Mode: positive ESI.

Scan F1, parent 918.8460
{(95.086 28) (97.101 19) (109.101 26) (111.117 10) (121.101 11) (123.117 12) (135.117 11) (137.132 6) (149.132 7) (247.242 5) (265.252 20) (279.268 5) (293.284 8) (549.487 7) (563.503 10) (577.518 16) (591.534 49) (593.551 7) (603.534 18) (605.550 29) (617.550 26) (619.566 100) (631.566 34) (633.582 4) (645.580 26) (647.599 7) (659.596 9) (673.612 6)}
Lipid: TG 55:2 (C58H108O6, [M+NH4]+). Retention time: 72.4 min.
Peak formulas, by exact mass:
  95.086 C7H11+
  97.101 C7H13+
  109.101 C8H13+
  111.117 C8H15+
  121.101 C9H13+
  123.117 C9H15+
  135.117 C10H15+
  137.132 C10H17+
  149.132 C11H17+
  247.242 C18H31+
  265.252 C18H33O+
  279.268 C19H35O+
  293.284 C20H37O+
  549.487 C35H65O4+
  563.503 C36H67O4+
  577.518 C37H69O4+
  591.534 C38H71O4+
  593.551 C38H73O4+
  603.534 C39H71O4+
  605.550 C39H73O4+
  617.550 C40H73O4+
  619.566 C40H75O4+
  631.566 C41H75O4+
  645.580 C42H77O4+
  647.599 C42H79O4+
  659.596 C43H79O4+
  673.612 C44H81O4+

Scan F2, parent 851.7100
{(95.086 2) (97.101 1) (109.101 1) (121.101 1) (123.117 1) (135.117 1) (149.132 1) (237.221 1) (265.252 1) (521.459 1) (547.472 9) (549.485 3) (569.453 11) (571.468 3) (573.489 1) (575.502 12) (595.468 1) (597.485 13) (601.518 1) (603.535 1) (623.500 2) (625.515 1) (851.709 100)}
Likely formula C53H96O6 ([M+Na]+, ion C53H96NaO6+). Retention time: 70.0 min.
Peak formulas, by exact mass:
  95.086 C7H11+
  97.101 C7H13+
  109.101 C8H13+
  121.101 C9H13+
  123.117 C9H15+
  135.117 C10H15+
  149.132 C11H17+
  237.221 C16H29O+
  265.252 C18H33O+
  595.468 C37H64NaO4+
  623.500 C39H68NaO4+
  851.709 precursor

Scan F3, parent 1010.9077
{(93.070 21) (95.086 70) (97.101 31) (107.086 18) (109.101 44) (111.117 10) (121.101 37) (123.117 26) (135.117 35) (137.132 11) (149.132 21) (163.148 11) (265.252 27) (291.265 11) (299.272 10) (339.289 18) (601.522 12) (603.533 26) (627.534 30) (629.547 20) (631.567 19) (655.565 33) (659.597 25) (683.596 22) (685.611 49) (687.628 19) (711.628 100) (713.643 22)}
Level 3: TG 62:5 | C65H116O6 | [M+NH4]+. Retention time: 72.9 min.
Peak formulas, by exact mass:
  93.070 C7H9+
  95.086 C7H11+
  97.101 C7H13+
  107.086 C8H11+
  109.101 C8H13+
  111.117 C8H15+
  121.101 C9H13+
  123.117 C9H15+
  135.117 C10H15+
  137.132 C10H17+
  149.132 C11H17+
  163.148 C12H19+
  265.252 C18H33O+
  299.272 C22H35+
  339.289 C21H39O3+
  601.522 C39H69O4+
  603.533 C39H71O4+
  627.534 C41H71O4+
  629.547 C41H73O4+
  631.567 C41H75O4+
  655.565 C43H75O4+
  659.597 C43H79O4+
  683.596 C45H79O4+
  685.611 C45H81O4+
  687.628 C45H83O4+
  711.628 C47H83O4+
  713.643 C47H85O4+

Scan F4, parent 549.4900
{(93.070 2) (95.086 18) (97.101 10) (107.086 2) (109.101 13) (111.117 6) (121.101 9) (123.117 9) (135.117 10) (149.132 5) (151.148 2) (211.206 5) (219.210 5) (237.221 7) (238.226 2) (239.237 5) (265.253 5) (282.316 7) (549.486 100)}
Likely formula C35H66O5 ([M+H-H2O]+, ion C35H65O4+). Retention time: 69.4 min.
Peak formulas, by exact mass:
  93.070 C7H9+
  95.086 C7H11+
  97.101 C7H13+
  107.086 C8H11+
  109.101 C8H13+
  111.117 C8H15+
  121.101 C9H13+
  123.117 C9H15+
  135.117 C10H15+
  149.132 C11H17+
  151.148 C11H19+
  211.206 C14H27O+
  219.210 C16H27+
  237.221 C16H29O+
  239.237 C16H31O+
  265.253 C18H33O+
  549.486 precursor

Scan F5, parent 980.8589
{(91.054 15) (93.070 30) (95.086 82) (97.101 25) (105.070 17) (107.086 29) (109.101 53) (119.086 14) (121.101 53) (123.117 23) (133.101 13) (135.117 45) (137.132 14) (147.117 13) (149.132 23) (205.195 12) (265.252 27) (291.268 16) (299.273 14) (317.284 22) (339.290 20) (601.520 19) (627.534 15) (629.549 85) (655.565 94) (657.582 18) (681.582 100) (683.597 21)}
triacylglycerol; TG 60:6; C63H110O6; [M+NH4]+. Retention time: 71.9 min.
Peak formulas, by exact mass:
  91.054 C7H7+
  93.070 C7H9+
  95.086 C7H11+
  97.101 C7H13+
  105.070 C8H9+
  107.086 C8H11+
  109.101 C8H13+
  119.086 C9H11+
  121.101 C9H13+
  123.117 C9H15+
  133.101 C10H13+
  135.117 C10H15+
  137.132 C10H17+
  147.117 C11H15+
  149.132 C11H17+
  205.195 C15H25+
  265.252 C18H33O+
  291.268 C20H35O+
  299.273 C22H35+
  317.284 C22H37O+
  339.290 C21H39O3+
  601.520 C39H69O4+
  627.534 C41H71O4+
  629.549 C41H73O4+
  655.565 C43H75O4+
  657.582 C43H77O4+
  681.582 C45H77O4+
  683.597 C45H79O4+

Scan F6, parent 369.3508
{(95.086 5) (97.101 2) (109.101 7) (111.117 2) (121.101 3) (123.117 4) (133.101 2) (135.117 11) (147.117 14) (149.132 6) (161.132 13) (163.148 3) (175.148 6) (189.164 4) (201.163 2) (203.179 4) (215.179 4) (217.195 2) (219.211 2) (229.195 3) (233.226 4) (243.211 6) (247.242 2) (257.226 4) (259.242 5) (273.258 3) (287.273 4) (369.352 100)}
Ion formula C27H45+; adduct and structure open. Class: Steroids and steroid derivatives. Retention time: 72.8 min.
Peak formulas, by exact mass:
  95.086 C7H11+
  97.101 C7H13+
  109.101 C8H13+
  111.117 C8H15+
  121.101 C9H13+
  123.117 C9H15+
  133.101 C10H13+
  135.117 C10H15+
  147.117 C11H15+
  149.132 C11H17+
  161.132 C12H17+
  163.148 C12H19+
  175.148 C13H19+ loss of C14H26
  189.164 C14H21+ loss of C13H24
  201.163 C15H21+ loss of C12H24
  203.179 C15H23+ loss of C12H22
  215.179 C16H23+ loss of C11H22
  217.195 C16H25+ loss of C11H20
  219.211 C16H27+ loss of C11H18
  229.195 C17H25+ loss of C10H20
  233.226 C17H29+ loss of C10H16
  243.211 C18H27+ loss of C9H18
  247.242 C18H31+ loss of C9H14
  257.226 C19H29+ loss of C8H16
  259.242 C19H31+ loss of C8H14
  273.258 C20H33+ loss of C7H12
  287.273 C21H35+ loss of C6H10
  369.352 precursor

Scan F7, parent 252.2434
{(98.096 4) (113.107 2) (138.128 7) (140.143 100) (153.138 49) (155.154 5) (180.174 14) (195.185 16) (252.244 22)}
Likely formula C15H29N3 ([M+H]+, ion C15H30N3+). Retention time: 88.6 min.
Peak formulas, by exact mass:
  138.128 C9H16N+ loss of C6H14N2
  140.143 C9H18N+ loss of C6H12N2
  153.138 C9H17N2+ loss of C6H13N
  155.154 C9H19N2+ loss of C6H11N
  180.174 C12H22N+ loss of C3H8N2
  195.185 C12H23N2+ loss of C3H7N
  252.244 precursor

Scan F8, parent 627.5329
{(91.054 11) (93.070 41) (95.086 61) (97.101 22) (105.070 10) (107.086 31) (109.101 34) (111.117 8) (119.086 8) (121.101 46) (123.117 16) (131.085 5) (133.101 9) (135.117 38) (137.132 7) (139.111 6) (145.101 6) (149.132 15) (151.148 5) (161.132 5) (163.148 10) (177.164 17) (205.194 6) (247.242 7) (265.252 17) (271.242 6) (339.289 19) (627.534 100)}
Likely formula C41H72O5 ([M+H-H2O]+, ion C41H71O4+). Class: Glycerolipids. Retention time: 72.0 min.
Peak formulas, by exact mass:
  91.054 C7H7+
  93.070 C7H9+
  95.086 C7H11+
  97.101 C7H13+
  105.070 C8H9+
  107.086 C8H11+
  109.101 C8H13+
  111.117 C8H15+
  119.086 C9H11+
  121.101 C9H13+
  123.117 C9H15+
  131.085 C10H11+
  133.101 C10H13+
  135.117 C10H15+
  137.132 C10H17+
  139.111 C9H15O+
  145.101 C11H13+
  149.132 C11H17+
  151.148 C11H19+
  161.132 C12H17+
  163.148 C12H19+
  177.164 C13H21+
  205.194 C15H25+
  247.242 C18H31+
  265.252 C18H33O+
  271.242 C20H31+
  339.289 C21H39O3+
  627.534 precursor

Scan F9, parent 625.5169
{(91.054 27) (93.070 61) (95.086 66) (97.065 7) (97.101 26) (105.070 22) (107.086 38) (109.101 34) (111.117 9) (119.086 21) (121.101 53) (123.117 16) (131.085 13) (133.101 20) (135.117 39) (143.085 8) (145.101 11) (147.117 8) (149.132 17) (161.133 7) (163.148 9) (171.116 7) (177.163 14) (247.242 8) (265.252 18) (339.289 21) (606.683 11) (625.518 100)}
Likely formula C41H70O5 ([M+H-H2O]+, ion C41H69O4+). Class: Glycerolipids. Retention time: 71.8 min.
Peak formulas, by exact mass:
  91.054 C7H7+
  93.070 C7H9+
  95.086 C7H11+
  97.065 C6H9O+
  97.101 C7H13+
  105.070 C8H9+
  107.086 C8H11+
  109.101 C8H13+
  111.117 C8H15+
  119.086 C9H11+
  121.101 C9H13+
  123.117 C9H15+
  131.085 C10H11+
  133.101 C10H13+
  135.117 C10H15+
  143.085 C11H11+
  145.101 C11H13+
  147.117 C11H15+
  149.132 C11H17+
  161.133 C12H17+
  163.148 C12H19+
  171.116 C13H15+
  177.163 C13H21+
  247.242 C18H31+
  265.252 C18H33O+
  339.289 C21H39O3+
  625.518 precursor

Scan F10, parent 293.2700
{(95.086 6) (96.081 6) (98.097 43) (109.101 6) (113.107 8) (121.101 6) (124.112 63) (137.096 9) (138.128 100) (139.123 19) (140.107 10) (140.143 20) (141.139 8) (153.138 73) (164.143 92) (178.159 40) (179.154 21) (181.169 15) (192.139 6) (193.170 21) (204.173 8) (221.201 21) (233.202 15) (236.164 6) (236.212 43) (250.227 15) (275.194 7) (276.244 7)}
Likely formula C17H32N4 ([M+H]+, ion C17H33N4+). Retention time: 82.3 min.
Peak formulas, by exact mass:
  95.086 C7H11+ loss of C10H22N4
  96.081 C6H10N+ loss of C11H23N3
  98.097 C6H12N+ loss of C11H21N3
  109.101 C8H13+ loss of C9H20N4
  113.107 C6H13N2+ loss of C11H20N2
  121.101 C9H13+ loss of C8H20N4
  124.112 C8H14N+ loss of C9H19N3
  138.128 C9H16N+ loss of C8H17N3
  139.123 C8H15N2+ loss of C9H18N2
  140.143 C9H18N+ loss of C8H15N3
  141.139 C8H17N2+ loss of C9H16N2
  153.138 C9H17N2+ loss of C8H16N2
  164.143 C11H18N+ loss of C6H15N3
  178.159 C12H20N+ loss of C5H13N3
  179.154 C11H19N2+ loss of C6H14N2
  181.169 C11H21N2+ loss of C6H12N2
  193.170 C12H21N2+ loss of C5H12N2
  221.201 C14H25N2+ loss of C3H8N2
  233.202 C15H25N2+ loss of C2H8N2
  236.212 C14H26N3+ loss of C3H7N
  250.227 C15H28N3+ loss of C2H5N
  276.244 C17H30N3+ loss of NH3

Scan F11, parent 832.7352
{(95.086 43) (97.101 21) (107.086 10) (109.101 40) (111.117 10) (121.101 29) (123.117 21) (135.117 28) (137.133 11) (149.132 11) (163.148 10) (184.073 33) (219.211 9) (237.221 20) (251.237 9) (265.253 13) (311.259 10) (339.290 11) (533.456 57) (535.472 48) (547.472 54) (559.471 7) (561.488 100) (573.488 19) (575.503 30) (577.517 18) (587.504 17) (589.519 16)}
[M+NH4]+ of TG 49:3, C52H94O6 (rule-based lipid annotation). Retention time: 69.6 min.
Peak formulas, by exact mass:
  95.086 C7H11+
  97.101 C7H13+
  107.086 C8H11+
  109.101 C8H13+
  111.117 C8H15+
  121.101 C9H13+
  123.117 C9H15+
  135.117 C10H15+
  137.133 C10H17+
  149.132 C11H17+
  163.148 C12H19+
  219.211 C16H27+
  237.221 C16H29O+
  251.237 C17H31O+
  265.253 C18H33O+
  311.259 C19H35O3+
  339.290 C21H39O3+
  533.456 C34H61O4+
  535.472 C34H63O4+
  547.472 C35H63O4+
  559.471 C36H63O4+
  561.488 C36H65O4+
  573.488 C37H65O4+
  575.503 C37H67O4+
  577.517 C37H69O4+
  587.504 C38H67O4+
  589.519 C38H69O4+

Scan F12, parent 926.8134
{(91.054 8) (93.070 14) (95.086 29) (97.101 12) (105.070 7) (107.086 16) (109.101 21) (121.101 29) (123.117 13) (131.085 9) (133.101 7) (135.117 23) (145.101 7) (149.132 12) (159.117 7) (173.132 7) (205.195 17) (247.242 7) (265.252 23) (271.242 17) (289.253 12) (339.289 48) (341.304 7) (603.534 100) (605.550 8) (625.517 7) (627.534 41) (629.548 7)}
[M+NH4]+ of TG 56:5, C59H104O6 (rule-based lipid annotation). Retention time: 71.4 min.
Peak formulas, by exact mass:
  91.054 C7H7+
  93.070 C7H9+
  95.086 C7H11+
  97.101 C7H13+
  105.070 C8H9+
  107.086 C8H11+
  109.101 C8H13+
  121.101 C9H13+
  123.117 C9H15+
  131.085 C10H11+
  133.101 C10H13+
  135.117 C10H15+
  145.101 C11H13+
  149.132 C11H17+
  159.117 C12H15+
  173.132 C13H17+
  205.195 C15H25+
  247.242 C18H31+
  265.252 C18H33O+
  271.242 C20H31+
  289.253 C20H33O+
  339.289 C21H39O3+
  341.304 C21H41O3+
  603.534 C39H71O4+
  605.550 C39H73O4+
  625.517 C41H69O4+
  627.534 C41H71O4+
  629.548 C41H73O4+

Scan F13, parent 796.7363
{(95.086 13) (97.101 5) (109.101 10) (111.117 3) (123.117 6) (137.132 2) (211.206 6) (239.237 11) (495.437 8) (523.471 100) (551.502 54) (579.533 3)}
Lipid: TG 46:0 (C49H94O6, [M+NH4]+). Retention time: 70.7 min.
Peak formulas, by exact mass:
  95.086 C7H11+
  97.101 C7H13+
  109.101 C8H13+
  123.117 C9H15+
  211.206 C14H27O+
  239.237 C16H31O+
  523.471 C33H63O4+
  551.502 C35H67O4+

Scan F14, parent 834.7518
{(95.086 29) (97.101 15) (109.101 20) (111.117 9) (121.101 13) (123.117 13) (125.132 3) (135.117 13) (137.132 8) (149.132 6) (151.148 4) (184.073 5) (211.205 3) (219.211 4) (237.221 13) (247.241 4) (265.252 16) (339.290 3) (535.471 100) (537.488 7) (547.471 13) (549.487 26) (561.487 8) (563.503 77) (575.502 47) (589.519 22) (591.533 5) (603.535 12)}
Lipid: TG 49:2 (C52H96O6, [M+NH4]+). Retention time: 70.2 min.
Peak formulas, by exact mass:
  95.086 C7H11+
  97.101 C7H13+
  109.101 C8H13+
  111.117 C8H15+
  121.101 C9H13+
  123.117 C9H15+
  135.117 C10H15+
  137.132 C10H17+
  149.132 C11H17+
  219.211 C16H27+
  237.221 C16H29O+
  247.241 C18H31+
  265.252 C18H33O+
  535.471 C34H63O4+
  537.488 C34H65O4+
  547.471 C35H63O4+
  549.487 C35H65O4+
  561.487 C36H65O4+
  563.503 C36H67O4+
  575.502 C37H67O4+
  589.519 C38H69O4+
  591.533 C38H71O4+
  603.535 C39H71O4+

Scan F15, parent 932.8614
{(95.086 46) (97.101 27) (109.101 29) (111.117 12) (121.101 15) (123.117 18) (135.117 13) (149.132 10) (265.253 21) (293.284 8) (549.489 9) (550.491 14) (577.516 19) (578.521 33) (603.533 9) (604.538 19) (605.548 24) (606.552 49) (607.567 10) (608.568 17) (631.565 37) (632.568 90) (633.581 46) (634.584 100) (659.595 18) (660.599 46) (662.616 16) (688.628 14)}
Level 3: TG 56:2 | C59H110O6 | [M+NH4]+. Retention time: 72.8 min.
Peak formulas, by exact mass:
  95.086 C7H11+
  97.101 C7H13+
  109.101 C8H13+
  111.117 C8H15+
  121.101 C9H13+
  123.117 C9H15+
  135.117 C10H15+
  149.132 C11H17+
  265.253 C18H33O+
  293.284 C20H37O+
  549.489 C35H65O4+
  577.516 C37H69O4+
  603.533 C39H71O4+
  605.548 C39H73O4+
  607.567 C39H75O4+
  631.565 C41H75O4+
  633.581 C41H77O4+
  659.595 C43H79O4+
  688.628 C44H82NO4+

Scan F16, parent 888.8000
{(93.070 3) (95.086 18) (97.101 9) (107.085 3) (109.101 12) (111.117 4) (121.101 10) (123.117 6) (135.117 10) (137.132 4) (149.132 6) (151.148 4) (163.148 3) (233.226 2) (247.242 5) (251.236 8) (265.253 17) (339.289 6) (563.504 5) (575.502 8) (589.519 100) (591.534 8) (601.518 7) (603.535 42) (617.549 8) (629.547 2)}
triacylglycerol; TG 53:3; C56H102O6; [M+NH4]+. Retention time: 71.1 min.
Peak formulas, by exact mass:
  95.086 C7H11+
  97.101 C7H13+
  109.101 C8H13+
  121.101 C9H13+
  123.117 C9H15+
  135.117 C10H15+
  137.132 C10H17+
  149.132 C11H17+
  247.242 C18H31+
  251.236 C17H31O+
  265.253 C18H33O+
  339.289 C21H39O3+
  563.504 C36H67O4+
  575.502 C37H67O4+
  589.519 C38H69O4+
  591.534 C38H71O4+
  601.518 C39H69O4+
  603.535 C39H71O4+
  617.549 C40H73O4+

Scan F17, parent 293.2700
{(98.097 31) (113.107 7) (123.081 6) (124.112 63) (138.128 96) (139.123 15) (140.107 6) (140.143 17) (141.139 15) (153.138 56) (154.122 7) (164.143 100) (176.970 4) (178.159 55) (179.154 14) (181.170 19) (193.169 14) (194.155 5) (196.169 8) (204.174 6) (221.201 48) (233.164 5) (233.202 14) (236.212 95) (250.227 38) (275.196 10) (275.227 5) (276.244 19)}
Likely formula C17H32N4 ([M+H]+, ion C17H33N4+). Retention time: 85.6 min.
Peak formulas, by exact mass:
  98.097 C6H12N+ loss of C11H21N3
  113.107 C6H13N2+ loss of C11H20N2
  124.112 C8H14N+ loss of C9H19N3
  138.128 C9H16N+ loss of C8H17N3
  139.123 C8H15N2+ loss of C9H18N2
  140.143 C9H18N+ loss of C8H15N3
  141.139 C8H17N2+ loss of C9H16N2
  153.138 C9H17N2+ loss of C8H16N2
  164.143 C11H18N+ loss of C6H15N3
  178.159 C12H20N+ loss of C5H13N3
  179.154 C11H19N2+ loss of C6H14N2
  181.170 C11H21N2+ loss of C6H12N2
  193.169 C12H21N2+ loss of C5H12N2
  204.174 C14H22N+ loss of C3H11N3
  221.201 C14H25N2+ loss of C3H8N2
  233.202 C15H25N2+ loss of C2H8N2
  236.212 C14H26N3+ loss of C3H7N
  250.227 C15H28N3+ loss of C2H5N
  276.244 C17H30N3+ loss of NH3

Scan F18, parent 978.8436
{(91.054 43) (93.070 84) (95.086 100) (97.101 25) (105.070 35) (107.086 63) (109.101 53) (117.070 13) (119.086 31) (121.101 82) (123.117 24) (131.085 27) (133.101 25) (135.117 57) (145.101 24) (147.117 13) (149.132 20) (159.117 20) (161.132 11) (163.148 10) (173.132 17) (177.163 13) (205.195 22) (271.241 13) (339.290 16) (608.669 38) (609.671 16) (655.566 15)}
Tentative composition C63H112NO6+. Class: Glycerolipids. Retention time: 71.6 min.
Peak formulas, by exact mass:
  91.054 C7H7+
  93.070 C7H9+
  95.086 C7H11+
  97.101 C7H13+
  105.070 C8H9+
  107.086 C8H11+
  109.101 C8H13+
  117.070 C9H9+
  119.086 C9H11+
  121.101 C9H13+
  123.117 C9H15+
  131.085 C10H11+
  133.101 C10H13+
  135.117 C10H15+
  145.101 C11H13+
  147.117 C11H15+
  149.132 C11H17+
  159.117 C12H15+
  161.132 C12H17+
  163.148 C12H19+
  173.132 C13H17+
  177.163 C13H21+
  205.195 C15H25+
  271.241 C20H31+
  339.290 C21H39O3+
  608.669 C41H86NO+
  655.566 C43H75O4+

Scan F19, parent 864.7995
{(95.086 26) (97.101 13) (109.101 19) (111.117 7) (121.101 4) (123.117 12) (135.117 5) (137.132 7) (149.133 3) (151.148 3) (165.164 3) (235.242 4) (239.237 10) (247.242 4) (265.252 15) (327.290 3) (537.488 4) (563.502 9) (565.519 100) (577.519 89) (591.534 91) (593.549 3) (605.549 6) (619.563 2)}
[M+NH4]+ of TG 51:1, C54H102O6 (rule-based lipid annotation). Retention time: 71.6 min.
Peak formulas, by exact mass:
  95.086 C7H11+
  97.101 C7H13+
  109.101 C8H13+
  111.117 C8H15+
  121.101 C9H13+
  123.117 C9H15+
  135.117 C10H15+
  137.132 C10H17+
  239.237 C16H31O+
  265.252 C18H33O+
  563.502 C36H67O4+
  565.519 C36H69O4+
  577.519 C37H69O4+
  591.534 C38H71O4+
  605.549 C39H73O4+

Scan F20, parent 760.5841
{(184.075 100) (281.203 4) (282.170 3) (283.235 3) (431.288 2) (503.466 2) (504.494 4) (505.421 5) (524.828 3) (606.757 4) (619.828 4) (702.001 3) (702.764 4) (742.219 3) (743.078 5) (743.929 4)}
Level 3: PC 34:1 | C42H82NO8P | [M+H]+. Retention time: 83.0 min.
Peak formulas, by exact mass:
  184.075 C12H10NO+

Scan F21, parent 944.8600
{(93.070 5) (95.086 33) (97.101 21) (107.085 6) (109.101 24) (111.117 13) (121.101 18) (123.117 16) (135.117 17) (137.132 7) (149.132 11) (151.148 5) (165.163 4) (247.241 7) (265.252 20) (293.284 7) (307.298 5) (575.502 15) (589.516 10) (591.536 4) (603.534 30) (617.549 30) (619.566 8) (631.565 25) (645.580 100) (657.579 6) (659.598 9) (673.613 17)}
Level 3: TG 57:3 | C60H110O6 | [M+NH4]+. Retention time: 72.4 min.
Peak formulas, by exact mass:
  93.070 C7H9+
  95.086 C7H11+
  97.101 C7H13+
  107.085 C8H11+
  109.101 C8H13+
  111.117 C8H15+
  121.101 C9H13+
  123.117 C9H15+
  135.117 C10H15+
  137.132 C10H17+
  149.132 C11H17+
  151.148 C11H19+
  165.163 C12H21+
  247.241 C18H31+
  265.252 C18H33O+
  293.284 C20H37O+
  307.298 C21H39O+
  575.502 C37H67O4+
  589.516 C38H69O4+
  591.536 C38H71O4+
  603.534 C39H71O4+
  617.549 C40H73O4+
  619.566 C40H75O4+
  631.565 C41H75O4+
  645.580 C42H77O4+
  657.579 C43H77O4+
  659.598 C43H79O4+
  673.613 C44H81O4+

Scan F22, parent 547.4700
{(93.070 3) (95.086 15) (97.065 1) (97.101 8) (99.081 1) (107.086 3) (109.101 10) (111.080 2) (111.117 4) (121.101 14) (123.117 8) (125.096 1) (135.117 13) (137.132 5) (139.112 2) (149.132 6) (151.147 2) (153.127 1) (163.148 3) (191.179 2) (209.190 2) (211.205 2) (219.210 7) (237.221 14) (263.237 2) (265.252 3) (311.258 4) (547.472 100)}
Ion formula C35H63O4+; adduct and structure open. Class: Glycerolipids. Retention time: 70.0 min.
Peak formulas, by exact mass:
  93.070 C7H9+
  95.086 C7H11+
  97.065 C6H9O+
  97.101 C7H13+
  99.081 C6H11O+
  107.086 C8H11+
  109.101 C8H13+
  111.080 C7H11O+
  111.117 C8H15+
  121.101 C9H13+
  123.117 C9H15+
  125.096 C8H13O+
  135.117 C10H15+
  137.132 C10H17+
  139.112 C9H15O+
  149.132 C11H17+
  151.147 C11H19+
  153.127 C10H17O+
  163.148 C12H19+
  191.179 C14H23+
  209.190 C14H25O+
  211.205 C14H27O+
  219.210 C16H27+
  237.221 C16H29O+
  263.237 C18H31O+
  265.252 C18H33O+
  311.258 C19H35O3+
  547.472 precursor

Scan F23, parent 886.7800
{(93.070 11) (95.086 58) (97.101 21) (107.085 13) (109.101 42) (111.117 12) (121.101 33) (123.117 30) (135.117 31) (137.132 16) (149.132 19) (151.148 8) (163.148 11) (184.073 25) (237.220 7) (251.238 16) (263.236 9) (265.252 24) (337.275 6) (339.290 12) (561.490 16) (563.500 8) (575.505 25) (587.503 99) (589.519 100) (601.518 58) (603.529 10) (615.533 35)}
Level 3: TG 53:4 | C56H100O6 | [M+NH4]+. Retention time: 70.5 min.
Peak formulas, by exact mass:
  93.070 C7H9+
  95.086 C7H11+
  97.101 C7H13+
  107.085 C8H11+
  109.101 C8H13+
  111.117 C8H15+
  121.101 C9H13+
  123.117 C9H15+
  135.117 C10H15+
  137.132 C10H17+
  149.132 C11H17+
  151.148 C11H19+
  163.148 C12H19+
  251.238 C17H31O+
  263.236 C18H31O+
  265.252 C18H33O+
  337.275 C21H37O3+
  339.290 C21H39O3+
  561.490 C36H65O4+
  575.505 C37H67O4+
  587.503 C38H67O4+
  589.519 C38H69O4+
  601.518 C39H69O4+
  615.533 C40H71O4+

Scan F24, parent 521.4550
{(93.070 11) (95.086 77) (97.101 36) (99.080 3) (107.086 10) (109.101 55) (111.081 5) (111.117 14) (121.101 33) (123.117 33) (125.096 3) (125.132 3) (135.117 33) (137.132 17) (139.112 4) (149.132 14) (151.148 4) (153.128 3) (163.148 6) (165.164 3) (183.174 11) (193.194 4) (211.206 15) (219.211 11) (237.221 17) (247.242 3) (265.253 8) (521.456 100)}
Ion formula C33H61O4+; adduct and structure open. Retention time: 69.9 min.
Peak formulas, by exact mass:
  93.070 C7H9+
  95.086 C7H11+
  97.101 C7H13+
  99.080 C6H11O+
  107.086 C8H11+
  109.101 C8H13+
  111.081 C7H11O+
  111.117 C8H15+
  121.101 C9H13+
  123.117 C9H15+
  135.117 C10H15+
  137.132 C10H17+
  139.112 C9H15O+
  149.132 C11H17+
  151.148 C11H19+
  163.148 C12H19+
  165.164 C12H21+
  183.174 C12H23O+
  193.194 C14H25+
  211.206 C14H27O+
  219.211 C16H27+
  237.221 C16H29O+
  247.242 C18H31+
  265.253 C18H33O+
  521.456 precursor

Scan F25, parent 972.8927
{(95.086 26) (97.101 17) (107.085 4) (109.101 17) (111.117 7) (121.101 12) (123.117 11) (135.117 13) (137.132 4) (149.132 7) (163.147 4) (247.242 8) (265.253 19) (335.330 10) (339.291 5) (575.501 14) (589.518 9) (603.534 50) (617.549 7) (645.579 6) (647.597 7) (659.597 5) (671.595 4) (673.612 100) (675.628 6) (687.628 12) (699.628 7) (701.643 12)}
Level 3: TG 59:3 | C62H114O6 | [M+NH4]+. Retention time: 73.1 min.
Peak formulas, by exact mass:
  95.086 C7H11+
  97.101 C7H13+
  107.085 C8H11+
  109.101 C8H13+
  111.117 C8H15+
  121.101 C9H13+
  123.117 C9H15+
  135.117 C10H15+
  137.132 C10H17+
  149.132 C11H17+
  247.242 C18H31+
  265.253 C18H33O+
  335.330 C23H43O+
  339.291 C21H39O3+
  575.501 C37H67O4+
  589.518 C38H69O4+
  603.534 C39H71O4+
  617.549 C40H73O4+
  645.579 C42H77O4+
  647.597 C42H79O4+
  659.597 C43H79O4+
  673.612 C44H81O4+
  675.628 C44H83O4+
  687.628 C45H83O4+
  699.628 C46H83O4+
  701.643 C46H85O4+

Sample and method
Organism or sample type: Homo sapiens
Instrument: LTQ Orbitrap Velos
Study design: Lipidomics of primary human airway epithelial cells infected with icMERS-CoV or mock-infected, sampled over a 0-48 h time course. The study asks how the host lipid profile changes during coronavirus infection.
Material: primary human airway epithelial cells
Method: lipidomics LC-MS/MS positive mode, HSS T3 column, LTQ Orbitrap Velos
Time: 0 h
Treatment: mock infection
Title: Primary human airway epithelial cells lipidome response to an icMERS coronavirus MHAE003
